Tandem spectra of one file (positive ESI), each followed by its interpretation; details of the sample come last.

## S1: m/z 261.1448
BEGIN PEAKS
86.097[1000] <C5H12N+>,
148.061[224] <C5H10NO4+>,
261.146[194] <C11H21N2O5+ precursor>,
84.082[48] <C5H10N+>
END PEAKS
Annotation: Level 2: Leu-Glu | C11H20N2O5 | [M+H]+ | CC(C)CC(N)C(=O)NC(CCC(=O)O)C(=O)O Ambiguous: Isoleucylglutamate (CCC(C)C(N)C(=O)NC(CCC(=O)O)C(=O)O) fits too. Elutes at 745 s.

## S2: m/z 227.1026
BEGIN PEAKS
116.071[1000] <C5H10NO2+>,
227.103[776] <C10H15N2O4+ precursor>,
84.045[357] <C4H6NO+>,
70.066[203] <C4H8N+>,
181.098[179] <C9H13N2O2+>,
83.061[165],
114.962[153],
60.045[151],
209.093[109] <C10H13N2O3+>,
87.045[59],
141.066[50]
END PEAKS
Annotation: Formula C10H14N2O4, ion [M+H]+. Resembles PyroGlu-Pro (O=C1CCC(C(=O)N2CCCC2C(=O)O)N1) but not peak for peak; possibly an isomer. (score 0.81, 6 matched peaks). Elutes at 661 s.

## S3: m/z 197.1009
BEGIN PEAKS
179.091[1000] <C6H12N4NaO+>,
138.053[453] <C5H9NNaO2+>,
137.069[329] <C5H10N2NaO+>,
180.075[324] <C6H11N3NaO2+>,
197.102[274] <C6H14N4NaO2+ precursor>,
162.064[114]
END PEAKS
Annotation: Putatively Arginine (C6H14N4O2, [M+Na]+): C(CCC(N)C(=O)O)NC(=N)N Regioisomers cannot be ruled out by MS2. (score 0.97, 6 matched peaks). Elutes at 1341 s.

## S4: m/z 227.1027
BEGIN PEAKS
116.071[1000] <C5H10NO2+>,
227.103[576] <C10H15N2O4+ precursor>,
84.045[337] <C4H6NO+>,
70.066[186] <C4H8N+>,
83.061[171],
60.046[163],
181.098[155] <C9H13N2O2+>,
209.093[150] <C10H13N2O3+>,
114.962[135],
129.067[79]
END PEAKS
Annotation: [M+H]+ of C10H14N2O4. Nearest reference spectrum PyroGlu-Pro, O=C1CCC(C(=O)N2CCCC2C(=O)O)N1; the fit is partial, so an isomer is as likely. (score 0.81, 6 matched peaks). Elutes at 639 s.

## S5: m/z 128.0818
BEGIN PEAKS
128.082[1000] <C5H10N3O+ precursor>,
86.061[614] <C4H8NO+>,
83.061[254] <C4H7N2+>,
111.056[155] <C5H7N2O+>,
82.066[61],
81.046[48],
69.034[38] <C4H5O+>
END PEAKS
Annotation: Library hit: 4-guanidinobutanoic acid; C5H11N3O2; [M+H-H2O]+; NC(N)=NCCCC(=O)O. Regioisomers cannot be ruled out by MS2. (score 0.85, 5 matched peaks). Elutes at 692 s.

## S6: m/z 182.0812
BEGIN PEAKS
136.076[1000] <C8H10NO+>,
165.055[631] <C9H9O3+>,
123.045[294] <C7H7O2+>,
147.045[184] <C9H7O2+>,
119.050[135] <C8H7O+>,
182.081[99] <C9H12NO3+ precursor>,
137.080[54]
END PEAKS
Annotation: [M+H]+ of Tyrosine (C9H11NO3); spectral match. NC(Cc1ccc(O)cc1)C(=O)O Isomers are not excluded. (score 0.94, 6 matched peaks). Elutes at 629 s.

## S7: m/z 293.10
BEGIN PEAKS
160.061[1000] <C6H10NO4+ (piece *CCN(CC(=O)O)CC(=O)O)>,
293.099[278] <C10H17N2O8+ precursor>,
132.066[238] <C5H10NO3+>
END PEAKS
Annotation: [M+H]+, C10H16N2O8, O=C(O)CN(CCN(CC(=O)O)CC(=O)O)CC(=O)O, EDTA [level 2]. Elutes at 867 s.

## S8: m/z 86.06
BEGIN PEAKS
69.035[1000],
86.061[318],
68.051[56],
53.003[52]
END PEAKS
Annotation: Unassigned. Elutes at 709 s.

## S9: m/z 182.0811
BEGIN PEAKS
136.076[1000] <C8H10NO+>,
165.055[599] <C9H9O3+>,
123.045[266] <C7H7O2+>,
147.045[157] <C9H7O2+>,
119.050[122] <C8H7O+>,
182.081[78] <C9H12NO3+ precursor>,
116.987[62],
137.080[56],
134.997[46],
98.976[41]
END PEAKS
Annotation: [M+H]+ of Tyrosine (C9H11NO3); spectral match. NC(Cc1ccc(O)cc1)C(=O)O. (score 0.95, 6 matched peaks). Elutes at 598 s.

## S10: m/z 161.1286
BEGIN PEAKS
84.082[1000] <C5H10N+>,
130.087[764] <C6H12NO2+>,
161.129[334] <C7H17N2O2+ precursor>,
98.097[87] <C6H12N+>
END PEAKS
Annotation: N-Methyllysine, C7H16N2O2, [M+H]+, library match (level 2). SMILES CNCCCCC(N)C(=O)O. Elutes at 1201 s.

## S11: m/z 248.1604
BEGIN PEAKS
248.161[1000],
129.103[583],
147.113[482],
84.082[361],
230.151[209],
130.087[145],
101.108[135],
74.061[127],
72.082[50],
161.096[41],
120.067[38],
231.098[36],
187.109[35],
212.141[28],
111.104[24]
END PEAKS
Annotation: No confident match or formula. Elutes at 873 s.

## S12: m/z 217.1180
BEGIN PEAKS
116.071[1000] <C5H10NO2+>,
217.120[334] <C9H17N2O4+ precursor>,
74.061[263] <C3H8NO+>,
173.081[169],
155.071[122],
199.109[122] <C9H15N2O3+>,
70.066[74] <C4H8N+>
END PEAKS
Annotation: Formula C9H16N2O4, ion [M+H]+. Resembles H-thr-pro-oh (CC(O)C(N)C(=O)N1CCCC1C(=O)O) but not peak for peak; possibly an isomer. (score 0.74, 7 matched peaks). Elutes at 567 s.

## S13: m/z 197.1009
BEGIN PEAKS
179.091[1000] <C6H12N4NaO+>,
138.053[459] <C5H9NNaO2+>,
137.069[391] <C5H10N2NaO+>,
197.102[337] <C6H14N4NaO2+ precursor>,
180.076[284] <C6H11N3NaO2+>,
154.135[81],
162.064[78],
95.061[51],
180.089[40]
END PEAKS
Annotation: C6H14N4O2, seen as [M+Na]+. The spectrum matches Arginine, N=C(N)NCCCC(N)C(=O)O (MSI level 2). Isomers are not excluded. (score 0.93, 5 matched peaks). Elutes at 1363 s.

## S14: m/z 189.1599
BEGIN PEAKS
189.161[1000] <C9H21N2O2+ precursor>,
130.087[927] <C6H12NO2+>,
84.082[500] <C5H10N+>,
60.082[418] <C3H10N+ protonated trimethylamine>
END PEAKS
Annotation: Nepsilon,nepsilon,nepsilon-trimethyllysine, C9H20N2O2, [M+H]+, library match (level 2). SMILES C[N+](C)(C)CCCCC(N)C(=O)[O-]. Elutes at 1081 s.

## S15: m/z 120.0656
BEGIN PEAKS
74.061[1000] <C3H8NO+>,
56.051[297] <C3H6N+>,
102.056[121] <C4H8NO2+>,
120.066[104] <C4H10NO3+ precursor>
END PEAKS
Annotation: [M+H]+, C4H9NO3, NC(CCO)C(=O)O, Homoserine [level 2] Could also be threonine (CC(O)C(N)C(=O)O). Elutes at 709 s.

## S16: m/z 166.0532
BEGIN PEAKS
74.025[1000] <C2H4NO2+>,
75.027[246],
166.054[217] <C5H12NO3S+ precursor>,
149.026[207] <C5H9O3S+>,
102.056[193] <C4H8NO2+ (piece *CCC(N)C(=O)O)>,
56.051[172] <C3H6N+>,
142.036[104],
119.020[48],
120.082[46]
END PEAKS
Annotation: Putatively Methionine sulfoxide (C5H11NO3S, [M+H]+): C[S+]([O-])CCC(N)C(=O)O. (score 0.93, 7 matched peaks). Elutes at 680 s.

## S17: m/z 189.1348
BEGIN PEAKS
189.135[1000] <C7H17N4O2+ precursor>,
116.071[337] <C5H10NO2+ (piece *CCCC(N)C(=O)O)>,
74.072[298],
70.066[195] <C4H8N+>,
144.114[163] <C6H14N3O+>,
158.093[112] <C6H12N3O2+>,
172.109[105] <C7H14N3O2+>,
149.024[101],
133.098[70] <C5H13N2O2+ (piece *NCCCC(N)C(=O)O)>,
115.087[65] <C5H11N2O+>,
130.087[47],
72.082[32] <C4H10N+>,
171.124[27] <C7H15N4O+>,
90.018[20],
84.082[20]
END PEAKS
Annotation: Putatively Targinine (C7H16N4O2, [M+H]+): N(C)C(=N)NCCCC(N)C(=O)O Regioisomers cannot be ruled out by MS2. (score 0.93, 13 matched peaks). Elutes at 1178 s.

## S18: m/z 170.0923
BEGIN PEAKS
170.093[1000] <C7H12N3O2+ precursor>,
109.077[293] <C6H9N2+>,
126.103[189] <C6H12N3+>,
96.069[174],
89.072[126],
72.045[75],
97.077[67] <C5H9N2+>,
125.072[33] <C6H9N2O+>,
153.066[28] <C7H9N2O2+>,
83.086[19],
83.061[16] <C4H7N2+>
END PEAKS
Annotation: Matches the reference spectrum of 3-methylhistidine. Formula C7H11N3O2, ion [M+H]+, structure OC(=O)C(N)Cc1cncn1C. Could also be 1-Methyl-L-histidine (Cn1cnc(CC(N)C(=O)O)c1). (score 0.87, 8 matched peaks). Elutes at 685 s.

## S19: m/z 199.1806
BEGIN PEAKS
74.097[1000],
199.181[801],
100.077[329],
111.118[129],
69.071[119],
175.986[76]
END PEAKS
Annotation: No annotation. Elutes at 1236 s.

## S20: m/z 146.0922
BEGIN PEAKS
146.093[1000] <C5H12N3O2+ precursor>,
87.045[357] <C4H7O2+ (piece *CCCC(=O)O)>,
86.061[294] <C4H8NO+>,
104.071[135] <C4H10NO2+>,
128.082[106] <C5H10N3O+>,
101.018[94],
60.057[91],
111.056[40] <C5H7N2O+>,
129.067[25] <C5H9N2O2+>,
100.076[24],
82.066[20]
END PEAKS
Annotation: Neutral formula C5H11N3O2 ([M+H]+); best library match 4-guanidinobutanoic acid, SMILES NC(N)=NCCCC(=O)O. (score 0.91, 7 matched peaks). Elutes at 687 s.

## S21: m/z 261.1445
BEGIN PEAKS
86.097[1000] <C5H12N+>,
148.061[352] <C5H10NO4+>,
261.146[271] <C11H21N2O5+ precursor>,
84.082[84] <C5H10N+>,
149.024[64]
END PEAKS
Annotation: C11H20N2O5, [M+H]+: Leu-Glu or an isomer (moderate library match). CC(C)CC(N)C(=O)NC(CCC(=O)O)C(=O)O The spectrum does not separate it from Isoleucylglutamate (CCC(C)C(N)C(=O)NC(CCC(=O)O)C(=O)O). Elutes at 722 s.

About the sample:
Acquired on: Q Exactive
Preparation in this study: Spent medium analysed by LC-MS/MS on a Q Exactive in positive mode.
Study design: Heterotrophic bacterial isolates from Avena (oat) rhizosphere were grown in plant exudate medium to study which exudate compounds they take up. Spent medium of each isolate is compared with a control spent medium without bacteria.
Method: Q Exactive, positive mode, LC-MS/MS
Run type: medium control
Material: spent medium
Treatment: no bacteria (control)
Data set: Avena isolates exudates uptake
